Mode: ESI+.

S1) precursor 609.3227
peaks = [(609.323, 1.000, "C30H50NaO11+ (precursor)"), (437.213, 0.102, "C21H34NaO8+ (C9H16O3 lost)"), (435.236, 0.121), (423.196, 0.093, "C20H32NaO8+ (C10H18O3 lost)"), (421.219, 0.215, "C21H34NaO7+ (C9H16O4 lost)"), (227.128, 0.213, "C12H19O4+"), (213.111, 0.075, "C11H17O4+"), (211.095, 0.201, "C9H16NaO4+"), (209.115, 0.272, "C10H18NaO3+"), (195.099, 0.221, "C9H16NaO3+"), (189.112, 0.067, "C9H17O4+"), (163.112, 0.043, "C11H15O+"), (133.101, 0.077, "C10H13+"), (125.096, 0.263, "C8H13O+"), (123.117, 0.082, "C9H15+"), (123.080, 0.042, "C8H11O+"), (111.080, 0.111, "C7H11O+"), (109.101, 0.146, "C8H13+"), (109.065, 0.046, "C7H9O+"), (107.085, 0.098, "C8H11+"), (99.044, 0.042, "C5H7O2+"), (97.101, 0.120, "C7H13+"), (95.086, 0.104, "C7H11+"), (93.070, 0.119, "C7H9+"), (83.086, 0.126, "C6H11+"), (81.070, 0.094, "C6H9+"), (67.055, 0.075, "C5H7+"), (55.055, 0.047, "C4H7+")]
Annotation: Likely formula C30H50O11 ([M+Na]+, ion C30H50NaO11+). Another ion of the same compound would help confirm this. (p = 0.92). Elutes at 4.0 min.

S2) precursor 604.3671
peaks = [(569.331, 0.172, "C30H49O10+ (H2O + NH3 lost)"), (413.253, 0.213, "C22H37O7+ (C8H17NO4 lost)"), (401.218, 0.191, "C20H33O8+"), (399.238, 0.344, "C21H35O7+"), (383.206, 0.283, "C20H31O7+"), (245.138, 0.127, "C12H21O5+"), (227.128, 1.000, "C12H19O4+"), (213.112, 0.477, "C11H17O4+"), (189.112, 0.384, "C9H17O4+"), (187.133, 0.129, "C10H19O3+"), (175.097, 0.189, "C8H15O4+"), (171.102, 0.097, "C9H15O3+"), (157.086, 0.111, "C8H13O3+"), (153.091, 0.100, "C9H13O2+"), (133.101, 0.137, "C10H13+"), (125.096, 0.444, "C8H13O+"), (123.117, 0.218, "C9H15+"), (111.080, 0.190, "C7H11O+"), (109.101, 0.191, "C8H13+"), (107.085, 0.140, "C8H11+"), (97.101, 0.321, "C7H13+"), (95.085, 0.144, "C7H11+"), (93.070, 0.130, "C7H9+"), (83.086, 0.302, "C6H11+"), (81.070, 0.168, "C6H9+"), (67.055, 0.160, "C5H7+"), (59.050, 0.135, "C3H7O+"), (55.055, 0.136, "C4H7+")]
Annotation: Likely formula C30H50O11 ([M+NH4]+, ion C30H54NO11+). (p = 0.99). Elutes at 4.0 min.

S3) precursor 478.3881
peaks = [(478.389, 0.338, "C29H52NO4+ (precursor)"), (461.383, 0.131), (460.378, 1.000, "C29H50NO3+ (H2O lost)"), (442.368, 0.144, "C29H48NO2+ (2 H2O lost)"), (424.358, 0.028), (390.336, 0.135, "C25H44NO2+ (C4H8O2 lost)"), (372.326, 0.082, "C25H42NO+ (C4H10O3 lost)"), (294.242, 0.146, "C18H32NO2+ (C11H20O2 lost)"), (276.232, 0.060, "C18H30NO+"), (182.154, 0.236, "C11H20NO+"), (166.160, 0.030), (147.118, 0.022), (133.086, 0.046), (125.098, 0.029), (124.112, 0.076, "C8H14N+"), (121.103, 0.029), (119.087, 0.025), (109.103, 0.030), (107.087, 0.024), (95.087, 0.036), (93.071, 0.022), (89.061, 0.092), (81.071, 0.027), (71.087, 0.027), (57.071, 0.025)]
Annotation: Ion formula C29H52NO4+; adduct and structure open. (p = 0.99). Elutes at 4.4 min.

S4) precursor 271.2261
peaks = [(271.226, 0.736, "C16H31O3+ (precursor)"), (235.206, 0.266, "C16H27O+ (2 H2O lost)"), (225.222, 0.202), (217.195, 0.442, "C16H25+ (3 H2O lost)"), (165.127, 0.187), (161.132, 0.188), (151.148, 0.164), (147.117, 0.174, "C11H15+ (C5H16O3 lost)"), (137.133, 0.206, "C10H17+ (C6H14O3 lost)"), (135.117, 0.266, "C10H15+ (C6H16O3 lost)"), (133.101, 0.258, "C10H13+ (C6H18O3 lost)"), (123.117, 0.239, "C9H15+ (C7H16O3 lost)"), (121.101, 0.509, "C9H13+ (C7H18O3 lost)"), (111.117, 0.291, "C8H15+ (C8H16O3 lost)"), (109.101, 0.373, "C8H13+ (C8H18O3 lost)"), (107.085, 0.165, "C8H11+ (C8H20O3 lost)"), (99.080, 0.886, "C6H11O+ (C10H20O2 lost)"), (97.101, 0.566, "C7H13+ (C9H18O3 lost)"), (95.085, 0.594, "C7H11+ (C9H20O3 lost)"), (93.070, 0.223, "C7H9+ (C9H22O3 lost)"), (85.065, 0.454, "C5H9O+ (C11H22O2 lost)"), (83.086, 0.654, "C6H11+ (C10H20O3 lost)"), (81.070, 0.586, "C6H9+ (C10H22O3 lost)"), (71.086, 1.000, "C5H11+"), (69.070, 0.744, "C5H9+"), (67.055, 0.312, "C5H7+"), (57.070, 0.479, "C4H9+"), (55.055, 0.239, "C4H7+")]
Annotation: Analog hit: FA 18:2;O | [M+H]+ | delta -26.0157 | -C2H2. Ion C16H31O3+, neutral C16H30O3. Probably C2H2 fewer; the site is not known. The link is tentative. Elutes at 4.4 min.

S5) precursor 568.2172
peaks = [(379.209, 0.028), (211.095, 0.023), (193.086, 0.229, "C11H13O3+"), (150.063, 0.033), (149.060, 1.000, "C9H9O2+"), (125.096, 0.024), (105.033, 0.140, "C7H5O+")]
Annotation: Likely formula C30H30O10 ([M+NH4]+, ion C30H34NO10+). (p = 0.98). Elutes at 4.5 min.
Ranked candidates for C30H30O10 [M+NH4]+: 0.19 O=C(OCCOCCOC(=O)c1ccccc1C(=O)OCCOCCOC(=O)c1ccccc1)c1ccccc1 (in silico) | 0.81 not listed

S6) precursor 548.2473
peaks = [(351.144, 0.100, "C18H23O7+ (C10H15NO3 lost)"), (221.117, 0.031), (193.086, 0.102, "C11H13O3+"), (164.079, 0.050), (163.075, 1.000, "C10H11O2+"), (149.060, 0.633, "C9H9O2+"), (133.086, 0.048, "C6H13O3+"), (125.096, 0.029), (113.060, 0.044, "C6H9O2+"), (105.033, 0.381, "C7H5O+"), (89.060, 0.117, "C4H9O2+"), (73.029, 0.052, "C3H5O2+")]
Annotation: Likely formula C28H34O10 ([M+NH4]+, ion C28H38NO10+). Class: Benzene and substituted derivatives. (p = 0.96). Elutes at 4.5 min.

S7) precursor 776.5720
peaks = [(447.347, 0.044), (301.272, 0.022), (221.139, 0.029), (177.112, 0.161, "C8H17O4+"), (175.096, 0.027), (133.086, 0.550, "C6H13O3+"), (131.070, 0.040), (117.091, 0.107, "C6H13O2+"), (113.132, 0.023), (111.117, 0.048, "C8H15+"), (99.117, 0.059, "C7H15+"), (97.101, 0.058, "C7H13+"), (89.060, 1.000, "C4H9O2+"), (87.044, 0.148, "C4H7O2+"), (85.101, 0.281, "C6H13+"), (83.086, 0.030), (73.065, 0.080, "C4H9O+"), (71.086, 0.338, "C5H11+"), (69.070, 0.037), (57.070, 0.391, "C4H9+")]
Annotation: Likely formula C38H78O14 ([M+NH4]+, ion C38H82NO14+). (p = 0.93). Elutes at 4.6 min.
Ranked candidates for C38H78O14 [M+NH4]+: 0.47 CCCCCCCCCCCCOCCOCCOCCOCCOCCOCCOCCOCCOCCOCCOCCOCCOCCO | 0.53 not listed

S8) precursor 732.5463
peaks = [(447.347, 0.041), (257.247, 0.021), (221.138, 0.028), (177.112, 0.157, "C8H17O4+"), (175.097, 0.023), (161.117, 0.023), (133.086, 0.570, "C6H13O3+"), (131.070, 0.039), (117.091, 0.109, "C6H13O2+"), (113.132, 0.030), (111.117, 0.044, "C8H15+"), (99.117, 0.059, "C7H15+"), (97.101, 0.057, "C7H13+"), (90.063, 0.022), (89.060, 1.000, "C4H9O2+"), (87.044, 0.119, "C4H7O2+"), (85.101, 0.282, "C6H13+"), (83.086, 0.030), (73.065, 0.091, "C4H9O+"), (71.086, 0.354, "C5H11+"), (69.070, 0.040), (57.070, 0.451, "C4H9+")]
Annotation: Likely formula C36H74O13 ([M+NH4]+, ion C36H78NO13+). (p = 0.91). Elutes at 4.6 min.
Ranked candidates for C36H74O13 [M+NH4]+: 0.46 CCCCCCCCCCCCOCCOCCOCCOCCOCCOCCOCCOCCOCCOCCOCCOCCO | 0.54 not listed

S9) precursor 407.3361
peaks = [(407.336, 0.050, "C22H47O6+ (precursor)"), (363.310, 0.029), (241.216, 0.060), (239.149, 0.174, "C10H23O6+ (C12H24 lost)"), (195.123, 0.063, "C8H19O5+"), (177.112, 0.107), (151.096, 0.050, "C6H15O4+"), (133.086, 0.575), (111.117, 0.058, "C8H15+"), (107.070, 0.028), (99.117, 0.055, "C7H15+"), (97.101, 0.063, "C7H13+"), (89.060, 1.000), (85.101, 0.366, "C6H13+"), (83.086, 0.028, "C6H11+"), (73.065, 0.026, "C4H9O+"), (71.086, 0.467, "C5H11+"), (69.070, 0.047, "C5H9+"), (57.070, 0.555, "C4H9+")]
Annotation: [M+H]+ of Laureth-5 (C22H46O6); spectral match. CCCCCCCCCCCCOCCOCCOCCOCCOCCO Chain, branch and double-bond positions are not determined. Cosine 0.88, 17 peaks. Elutes at 4.7 min.

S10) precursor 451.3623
peaks = [(447.347, 0.049), (407.336, 0.022), (283.174, 0.058, "C12H27O7+ (C12H24 lost)"), (241.216, 0.132, "C15H29O2+"), (239.149, 0.032), (195.122, 0.025), (177.112, 0.121), (133.086, 0.511), (117.091, 0.025), (113.132, 0.022), (111.117, 0.051, "C8H15+"), (109.101, 0.024), (107.070, 0.034), (99.117, 0.057, "C7H15+"), (97.101, 0.038), (95.085, 0.032), (90.063, 0.021), (89.060, 1.000), (87.044, 0.024), (86.104, 0.024), (85.101, 0.365, "C6H13+"), (83.086, 0.026), (81.070, 0.023), (73.065, 0.038), (71.086, 0.518, "C5H11+"), (69.070, 0.063, "C5H9+"), (57.070, 0.583, "C4H9+"), (55.055, 0.025)]
Annotation: Ion formula C24H51O7+; adduct and structure open. Class: Organooxygen compounds. (p = 1.00). Elutes at 4.7 min.

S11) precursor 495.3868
peaks = [(447.347, 0.063), (283.174, 0.032, "C12H27O7+"), (241.216, 0.096), (221.139, 0.027, "C10H21O5+"), (177.112, 0.129, "C8H17O4+"), (133.086, 0.531, "C6H13O3+"), (125.096, 0.040), (121.101, 0.028), (119.085, 0.034), (117.091, 0.047), (111.117, 0.042, "C8H15+"), (109.101, 0.041), (107.086, 0.031), (107.070, 0.028), (99.117, 0.060, "C7H15+"), (99.044, 0.031), (97.101, 0.054, "C7H13+"), (93.070, 0.028), (89.060, 1.000, "C4H9O2+"), (87.044, 0.055, "C4H7O2+"), (85.101, 0.360, "C6H13+"), (83.086, 0.055, "C6H11+"), (81.070, 0.028), (73.065, 0.053, "C4H9O+"), (71.086, 0.562, "C5H11+"), (69.070, 0.091, "C5H9+"), (57.070, 0.701, "C4H9+"), (55.055, 0.031)]
Annotation: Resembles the [M+H]+ spectrum of Laureth-5 (CCCCCCCCCCCCOCCOCCOCCOCCOCCO, m/z 407.3367); the precursor differs by +C4H8O2. That gives C26H54O8 ([M+H]+). Treat the relationship as a lead only. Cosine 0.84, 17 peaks. Elutes at 4.7 min.

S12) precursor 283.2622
peaks = [(265.251, 0.066, "C18H33O+ (H2O lost)"), (247.242, 0.117, "C18H31+ (2 H2O lost)"), (239.149, 0.205), (177.164, 0.064), (177.112, 0.067), (163.148, 0.099), (149.133, 0.120, "C11H17+ (C7H18O2 lost)"), (139.112, 0.068, "C9H15O+ (C9H20O lost)"), (135.117, 0.149, "C10H15+ (C8H20O2 lost)"), (133.086, 0.516), (121.101, 0.138, "C9H13+ (C9H22O2 lost)"), (111.117, 0.058, "C8H15+ (C10H20O2 lost)"), (109.101, 0.078, "C8H13+ (C10H22O2 lost)"), (107.085, 0.103, "C8H11+ (C10H24O2 lost)"), (97.101, 0.157, "C7H13+ (C11H22O2 lost)"), (97.065, 0.085, "C6H9O+ (C12H26O lost)"), (95.085, 0.150, "C7H11+ (C11H24O2 lost)"), (93.070, 0.078, "C7H9+ (C11H26O2 lost)"), (89.060, 1.000), (85.101, 0.127, "C6H13+ (C12H22O2 lost)"), (83.086, 0.212, "C6H11+"), (81.070, 0.161, "C6H9+"), (73.029, 0.201, "C3H5O2+"), (71.086, 0.200, "C5H11+"), (69.070, 0.218, "C5H9+"), (67.055, 0.065, "C5H7+"), (57.070, 0.244, "C4H9+"), (55.055, 0.076, "C4H7+")]
Annotation: Ion formula C18H35O2+; adduct and structure open. (p = 1.00). Elutes at 4.7 min.

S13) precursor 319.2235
peaks = [(319.224, 1.000, "C18H32NaO3+ (precursor)"), (151.096, 0.069), (133.086, 0.030), (107.070, 0.007, "C4H11O3+"), (99.117, 0.007, "C7H15+"), (89.060, 0.178), (85.101, 0.067, "C6H13+"), (71.086, 0.105, "C5H11+"), (57.070, 0.127, "C4H9+")]
Annotation: Ion formula C18H32NaO3+; adduct and structure open. Another ion of the same compound would help confirm this. (p = 0.96). Elutes at 4.8 min.

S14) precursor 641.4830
peaks = [(447.346, 0.049), (177.112, 0.131, "C8H17O4+"), (133.086, 0.573, "C6H13O3+"), (131.071, 0.029), (117.091, 0.074, "C6H13O2+"), (113.132, 0.029), (111.117, 0.031), (107.070, 0.021), (99.117, 0.037), (97.101, 0.037), (89.060, 1.000, "C4H9O2+"), (87.044, 0.091, "C4H7O2+"), (85.101, 0.297, "C6H13+"), (83.086, 0.025), (73.065, 0.078, "C4H9O+"), (71.086, 0.430, "C5H11+"), (69.070, 0.058, "C5H9+"), (57.070, 0.434, "C4H9+")]
Annotation: Likely formula C33H68O11 ([M+H]+, ion C33H69O11+). (p = 0.99). Elutes at 4.8 min.
Ranked candidates for C33H68O11 [M+H]+: 0.30 C13-Alcohol-10-ethoxylate, CCCCCCCCCCCCCOCCOCCOCCOCCOCCOCCOCCOCCOCCOCCO | 0.07 CC(C)CCCCCCCCCCOCCOCCOCCOCCOCCOCCOCCOCCOCCOCCO | 0.63 not listed

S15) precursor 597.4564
peaks = [(447.346, 0.050), (177.112, 0.141, "C8H17O4+"), (133.086, 0.587, "C6H13O3+"), (131.070, 0.027), (117.091, 0.067, "C6H13O2+"), (113.132, 0.029), (111.117, 0.039), (107.070, 0.021), (99.117, 0.036), (97.101, 0.032), (89.060, 1.000, "C4H9O2+"), (87.044, 0.079, "C4H7O2+"), (85.101, 0.305, "C6H13+"), (83.086, 0.029), (73.065, 0.060, "C4H9O+"), (71.086, 0.447, "C5H11+"), (69.070, 0.054, "C5H9+"), (57.070, 0.429, "C4H9+")]
Annotation: Likely formula C31H64O10 ([M+H]+, ion C31H65O10+). (p = 0.99). Elutes at 4.8 min.
Ranked candidates for C31H64O10 [M+H]+: 0.29 CCCCCCCCCCCCCOCCOCCOCCOCCOCCOCCOCCOCCOCCO | 0.06 CC(C)CCCCCCCCCCOCCOCCOCCOCCOCCOCCOCCOCCOCCO | 0.03 CCCCCCCCCCC(C)COCCOCCOCCOCCOCCOCCOCCOCCOCCO | 0.62 not listed

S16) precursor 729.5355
peaks = [(447.347, 0.054), (221.139, 0.024), (177.112, 0.138, "C8H17O4+"), (133.086, 0.547, "C6H13O3+"), (131.070, 0.032), (117.091, 0.103, "C6H13O2+"), (113.133, 0.034), (111.117, 0.034), (99.117, 0.045, "C7H15+"), (97.101, 0.037), (89.060, 1.000, "C4H9O2+"), (87.044, 0.134, "C4H7O2+"), (85.101, 0.255, "C6H13+"), (83.086, 0.032), (73.065, 0.083, "C4H9O+"), (71.086, 0.416, "C5H11+"), (69.070, 0.041, "C5H9+"), (57.070, 0.409, "C4H9+")]
Annotation: Likely formula C37H76O13 ([M+H]+, ion C37H77O13+). Class: Organooxygen compounds. (p = 0.98). Elutes at 4.8 min.
Ranked candidates for C37H76O13 [M+H]+: 0.30 CCCCCCCCCCCCCOCCOCCOCCOCCOCCOCCOCCOCCOCCOCCOCCOCCO | 0.04 CC(C)CCCCCCCCCCOCCOCCOCCOCCOCCOCCOCCOCCOCCOCCOCCOCCO | 0.66 not listed

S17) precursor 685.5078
peaks = [(447.347, 0.050), (177.112, 0.133, "C8H17O4+"), (133.086, 0.563, "C6H13O3+"), (131.070, 0.036), (117.091, 0.087, "C6H13O2+"), (113.132, 0.033), (111.117, 0.034), (99.117, 0.037), (97.101, 0.022), (89.060, 1.000, "C4H9O2+"), (87.044, 0.106, "C4H7O2+"), (85.101, 0.264, "C6H13+"), (73.065, 0.080, "C4H9O+"), (71.086, 0.367, "C5H11+"), (69.070, 0.042, "C5H9+"), (57.070, 0.370, "C4H9+")]
Annotation: Likely formula C35H72O12 ([M+H]+, ion C35H73O12+). (p = 0.99). Elutes at 4.8 min.
Ranked candidates for C35H72O12 [M+H]+: 0.30 CCCCCCCCCCCCCOCCOCCOCCOCCOCCOCCOCCOCCOCCOCCOCCO | 0.09 CC(C)CCCCCCCCCCOCCOCCOCCOCCOCCOCCOCCOCCOCCOCCOCCO | 0.03 CCCCCCC(C)CCCCCOCCOCCOCCOCCOCCOCCOCCOCCOCCOCCOCCO (in silico) | 0.58 not listed

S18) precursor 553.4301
peaks = [(447.347, 0.048), (177.112, 0.131, "C8H17O4+"), (133.086, 0.548, "C6H13O3+"), (117.091, 0.047, "C6H13O2+"), (113.132, 0.031), (111.117, 0.035), (107.070, 0.026), (99.117, 0.039), (97.101, 0.022), (89.060, 1.000, "C4H9O2+"), (87.044, 0.053, "C4H7O2+"), (85.101, 0.310, "C6H13+"), (83.086, 0.029), (73.065, 0.050, "C4H9O+"), (71.086, 0.446, "C5H11+"), (69.070, 0.053, "C5H9+"), (57.070, 0.458, "C4H9+")]
Annotation: Likely formula C29H60O9 ([M+H]+, ion C29H61O9+). (p = 0.99). Elutes at 4.9 min.
Ranked candidates for C29H60O9 [M+H]+: 0.27 CCCCCCCCCCCCCOCCOCCOCCOCCOCCOCCOCCOCCO | 0.03 CCCCCCC(C)CCCCCOCCOCCOCCOCCOCCOCCOCCOCCO (in silico) | 0.70 not listed

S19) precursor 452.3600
peaks = [(447.346, 0.078), (435.333, 0.107, "C23H47O7+ (NH3 lost)"), (253.128, 0.266, "C10H21O7+ (C13H29N lost)"), (239.150, 0.028), (235.118, 0.155, "C10H19O6+"), (209.139, 0.047, "C9H21O5+"), (207.122, 0.268, "C9H19O5+"), (163.097, 0.051, "C7H15O4+"), (147.065, 0.122, "C6H11O4+"), (133.086, 0.451, "C6H13O3+"), (131.070, 0.134, "C6H11O3+"), (125.132, 0.048, "C9H17+"), (121.086, 0.161, "C5H13O3+"), (111.117, 0.070, "C8H15+"), (109.101, 0.056, "C8H13+"), (103.075, 0.502, "C5H11O2+"), (103.039, 1.000, "C4H7O3+"), (99.117, 0.068, "C7H15+"), (97.101, 0.080, "C7H13+"), (89.060, 0.517, "C4H9O2+"), (87.044, 0.228, "C4H7O2+"), (85.101, 0.451, "C6H13+"), (83.086, 0.054, "C6H11+"), (81.070, 0.028), (71.086, 0.668, "C5H11+"), (69.070, 0.107, "C5H9+"), (59.050, 0.166, "C3H7O+"), (57.070, 0.632, "C4H9+")]
Annotation: Likely formula C23H46O7 ([M+NH4]+, ion C23H50NO7+). (p = 0.98). Elutes at 4.9 min.
Ranked candidates for C23H46O7 [M+NH4]+: 0.30 CCCCCCCCCCCCCOCCOCCOCCOCCOCC(=O)O | 0.18 CCCCCCCCCCCCCOC(=O)COCCOCCOCCOCCO | 0.52 not listed

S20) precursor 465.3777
peaks = [(447.348, 0.052), (283.175, 0.075, "C12H27O7+ (C13H26 lost)"), (239.149, 0.039), (195.123, 0.022), (177.112, 0.116), (133.086, 0.510), (117.091, 0.021), (113.132, 0.026), (111.117, 0.033), (107.070, 0.025), (99.117, 0.041, "C7H15+"), (97.101, 0.029), (89.060, 1.000), (87.044, 0.029), (85.101, 0.334, "C6H13+"), (83.086, 0.025), (73.065, 0.030), (71.086, 0.496, "C5H11+"), (69.070, 0.053, "C5H9+"), (57.070, 0.457, "C4H9+")]
Annotation: Likely formula C25H52O7 ([M+H]+, ion C25H53O7+). (p = 0.97). Elutes at 4.9 min.
Ranked candidates for C25H52O7 [M+H]+: 0.30 CCCCCCCCCCCCCOCCOCCOCCOCCOCCOCCO | 0.12 CC(C)CCCCCCCCCCOCCOCCOCCOCCOCCOCCO | 0.58 not listed

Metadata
Source given for the study: environmental samples
MS platform: Q Exactive
Study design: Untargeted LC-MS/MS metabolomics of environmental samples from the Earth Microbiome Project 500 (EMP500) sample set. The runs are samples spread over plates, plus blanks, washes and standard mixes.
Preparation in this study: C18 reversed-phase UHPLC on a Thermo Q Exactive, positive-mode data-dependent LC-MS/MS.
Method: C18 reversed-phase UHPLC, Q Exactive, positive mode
Dataset: EMP 500 Metabolomics
